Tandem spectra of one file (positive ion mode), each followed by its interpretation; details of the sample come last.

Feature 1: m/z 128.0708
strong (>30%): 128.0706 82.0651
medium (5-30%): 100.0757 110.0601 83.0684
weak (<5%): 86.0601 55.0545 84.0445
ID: The ion is C6H10NO2+. Retention time: 300 s.

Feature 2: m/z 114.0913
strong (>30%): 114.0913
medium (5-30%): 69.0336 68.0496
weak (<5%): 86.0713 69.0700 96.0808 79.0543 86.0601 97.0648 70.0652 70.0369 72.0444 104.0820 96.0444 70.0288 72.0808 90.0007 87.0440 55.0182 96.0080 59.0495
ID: The ion is C6H12NO+. Retention time: 345 s.

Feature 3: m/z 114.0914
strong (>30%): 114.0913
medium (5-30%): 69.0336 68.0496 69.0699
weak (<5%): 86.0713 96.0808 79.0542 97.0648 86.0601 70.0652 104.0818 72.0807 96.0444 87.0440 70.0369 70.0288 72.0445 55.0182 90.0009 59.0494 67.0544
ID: Fragments: 69.0336 C4H5O+, 68.0496 C4H6N+. The ion is C6H12NO+. Retention time: 322 s.

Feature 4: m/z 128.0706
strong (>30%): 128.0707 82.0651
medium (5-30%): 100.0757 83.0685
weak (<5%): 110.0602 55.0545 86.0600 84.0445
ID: Fragments: 110.0602 C6H8NO+, 100.0757 C5H10NO+, 82.0651 C5H8N+, 55.0545 C4H7+. The ion is C6H10NO2+. Retention time: 363 s.

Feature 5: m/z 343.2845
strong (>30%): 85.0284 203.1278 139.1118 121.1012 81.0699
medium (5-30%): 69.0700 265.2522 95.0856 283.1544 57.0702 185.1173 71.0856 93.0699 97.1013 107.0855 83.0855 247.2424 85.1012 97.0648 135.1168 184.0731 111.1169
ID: C20H39O4+; most likely C20H38O4 as [M+H]+. No structure assigned. Retention time: 332 s.

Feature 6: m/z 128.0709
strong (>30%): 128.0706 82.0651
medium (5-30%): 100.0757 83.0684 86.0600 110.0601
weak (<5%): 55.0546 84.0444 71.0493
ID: The ion is C6H10NO2+. Retention time: 321 s.

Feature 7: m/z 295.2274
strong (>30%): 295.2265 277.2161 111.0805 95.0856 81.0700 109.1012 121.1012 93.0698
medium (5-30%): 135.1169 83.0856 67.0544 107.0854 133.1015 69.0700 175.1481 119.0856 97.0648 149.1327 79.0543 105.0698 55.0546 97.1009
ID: The ion is C18H31O3+. Retention time: 350 s.

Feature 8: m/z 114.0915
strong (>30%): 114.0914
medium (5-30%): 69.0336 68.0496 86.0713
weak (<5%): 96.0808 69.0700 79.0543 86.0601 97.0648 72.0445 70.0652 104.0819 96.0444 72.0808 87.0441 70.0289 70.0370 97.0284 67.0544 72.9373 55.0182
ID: The ion is C6H12NO+. Retention time: 299 s.

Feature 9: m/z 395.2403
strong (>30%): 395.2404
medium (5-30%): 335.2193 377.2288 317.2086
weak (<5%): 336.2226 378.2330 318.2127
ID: C20H36NaO6+; most likely C20H36O6 as [M+Na]+. No structure assigned. Retention time: 362 s.

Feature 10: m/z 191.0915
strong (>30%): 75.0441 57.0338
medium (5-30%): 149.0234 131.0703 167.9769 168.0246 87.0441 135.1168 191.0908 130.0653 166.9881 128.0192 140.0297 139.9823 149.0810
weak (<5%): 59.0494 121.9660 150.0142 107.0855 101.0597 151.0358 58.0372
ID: The ion is C8H15O5+. May be an in-source fragment. Retention time: 362 s.

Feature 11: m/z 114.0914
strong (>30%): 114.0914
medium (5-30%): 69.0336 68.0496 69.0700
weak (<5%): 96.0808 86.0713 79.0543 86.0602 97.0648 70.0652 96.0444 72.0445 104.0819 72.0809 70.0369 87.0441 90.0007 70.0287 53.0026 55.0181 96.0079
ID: The ion is C6H12NO+. Retention time: 354 s.

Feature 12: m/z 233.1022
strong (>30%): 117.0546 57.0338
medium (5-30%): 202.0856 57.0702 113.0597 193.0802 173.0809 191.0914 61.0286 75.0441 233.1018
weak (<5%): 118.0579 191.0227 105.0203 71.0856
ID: Peaks explained: 117.0546 C5H9O3+, 57.0702 C4H9+, 57.0338 C3H5O+. The ion is C10H17O6+. Retention time: 324 s.

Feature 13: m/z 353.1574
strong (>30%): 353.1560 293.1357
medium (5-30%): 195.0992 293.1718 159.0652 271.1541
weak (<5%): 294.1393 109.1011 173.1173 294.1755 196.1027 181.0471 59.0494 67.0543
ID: Peaks explained: 293.1357 C14H22NaO5+, 195.0992 C9H16NaO3+. C16H26NaO7+; most likely C16H26O7 as [M+Na]+. No structure assigned. Retention time: 342 s.

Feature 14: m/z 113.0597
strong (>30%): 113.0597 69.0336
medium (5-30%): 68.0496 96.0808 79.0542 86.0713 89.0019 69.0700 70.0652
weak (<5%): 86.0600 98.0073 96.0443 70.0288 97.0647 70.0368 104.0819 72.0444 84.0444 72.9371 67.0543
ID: The ion is C6H9O2+. Retention time: 304 s.
Possible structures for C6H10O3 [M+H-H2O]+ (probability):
  (Hydroxyethyl)methacrylate, C=C(C)C(=O)OCCO: 0.27
  2-hydroxyethyl but-2-enoate, CC=CC(=O)OCCO: 0.04
  other: 0.69

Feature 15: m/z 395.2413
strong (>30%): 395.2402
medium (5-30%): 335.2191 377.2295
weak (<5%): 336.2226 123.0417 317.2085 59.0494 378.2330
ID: C20H36NaO6+; most likely C20H36O6 as [M+Na]+. No structure assigned. Retention time: 346 s.

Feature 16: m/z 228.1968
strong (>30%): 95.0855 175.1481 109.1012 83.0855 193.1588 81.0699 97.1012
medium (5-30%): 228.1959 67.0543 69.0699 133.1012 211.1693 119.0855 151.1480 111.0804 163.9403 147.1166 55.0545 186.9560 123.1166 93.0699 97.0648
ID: Peaks explained: 175.1481 C13H19+, 109.1012 C8H13+, 95.0855 C7H11+, 83.0855 C6H11+. The ion is C13H26NO2+. Retention time: 317 s.

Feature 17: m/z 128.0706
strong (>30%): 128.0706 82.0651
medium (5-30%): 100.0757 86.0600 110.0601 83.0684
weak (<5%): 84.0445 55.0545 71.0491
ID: The ion is C6H10NO2+. Likely class: Carboxylic acids and derivatives. Retention time: 344 s.

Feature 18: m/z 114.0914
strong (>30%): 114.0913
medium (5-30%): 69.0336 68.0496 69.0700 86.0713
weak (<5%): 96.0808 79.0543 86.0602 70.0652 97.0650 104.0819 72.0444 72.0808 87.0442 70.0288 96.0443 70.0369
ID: The ion is C6H12NO+. Retention time: 328 s.

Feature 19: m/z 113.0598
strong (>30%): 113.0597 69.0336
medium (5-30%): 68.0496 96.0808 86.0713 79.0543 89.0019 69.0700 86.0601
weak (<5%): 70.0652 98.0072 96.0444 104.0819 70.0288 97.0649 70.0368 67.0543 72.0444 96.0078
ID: The ion is C6H9O2+. Retention time: 298 s.
Possible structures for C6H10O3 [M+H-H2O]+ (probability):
  (Hydroxyethyl)methacrylate, C=C(C)C(=O)OCCO: 0.27
  2-hydroxyethyl but-2-enoate, CC=CC(=O)OCCO: 0.04
  other: 0.69

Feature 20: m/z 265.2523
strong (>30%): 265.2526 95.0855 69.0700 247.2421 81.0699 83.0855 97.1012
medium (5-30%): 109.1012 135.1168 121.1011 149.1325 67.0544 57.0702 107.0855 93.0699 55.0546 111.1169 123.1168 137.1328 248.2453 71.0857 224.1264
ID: The ion is C18H33O+. Likely class: Fatty Acyls. Retention time: 304 s.

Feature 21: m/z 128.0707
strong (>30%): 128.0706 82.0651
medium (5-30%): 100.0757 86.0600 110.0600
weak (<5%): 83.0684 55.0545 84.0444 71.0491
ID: The ion is C6H10NO2+. Retention time: 307 s.

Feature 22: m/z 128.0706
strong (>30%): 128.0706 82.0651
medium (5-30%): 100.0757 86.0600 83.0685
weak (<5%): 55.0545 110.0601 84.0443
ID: Main product ions: 100.0757 C5H10NO+, 86.0600 C4H8NO+, 82.0651 C5H8N+, 55.0545 C4H7+. The ion is C6H10NO2+. Likely class: Carboxylic acids and derivatives. Retention time: 357 s.

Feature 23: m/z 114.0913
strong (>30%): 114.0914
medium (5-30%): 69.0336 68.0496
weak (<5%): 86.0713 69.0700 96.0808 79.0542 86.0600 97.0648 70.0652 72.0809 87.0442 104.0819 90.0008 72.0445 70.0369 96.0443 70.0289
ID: The ion is C6H12NO+. Retention time: 367 s.

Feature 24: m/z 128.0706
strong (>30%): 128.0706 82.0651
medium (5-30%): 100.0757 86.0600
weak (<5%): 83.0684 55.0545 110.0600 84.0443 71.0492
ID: The ion is C6H10NO2+. Likely class: Carboxylic acids and derivatives. Retention time: 336 s.

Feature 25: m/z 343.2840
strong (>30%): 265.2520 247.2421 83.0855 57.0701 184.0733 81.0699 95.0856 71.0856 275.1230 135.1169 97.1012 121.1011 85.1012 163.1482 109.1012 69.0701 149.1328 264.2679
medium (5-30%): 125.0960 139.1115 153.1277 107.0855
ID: Assigned ions: 265.2520 C18H33O+, 247.2421 C18H31+, 83.0855 C6H11+, 57.0701 C4H9+. Level 3: related to the [M+H]+ ion of Methyl 12-hydroxyoctadecanoate, CCCCCCC(O)CCCCCCCCCCC(=O)OC, with +CO (+27.9949 Da). Formula C20H38O4, [M+H]+. The link is tentative. Retention time: 348 s.

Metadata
MS platform: Q Exactive
Study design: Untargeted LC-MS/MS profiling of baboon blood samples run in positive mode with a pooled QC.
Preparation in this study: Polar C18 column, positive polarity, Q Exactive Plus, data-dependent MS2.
Run details: run type: pooled QC; method: Polar C18, positive polarity, Q Exactive Plus, ddMS2
Dataset: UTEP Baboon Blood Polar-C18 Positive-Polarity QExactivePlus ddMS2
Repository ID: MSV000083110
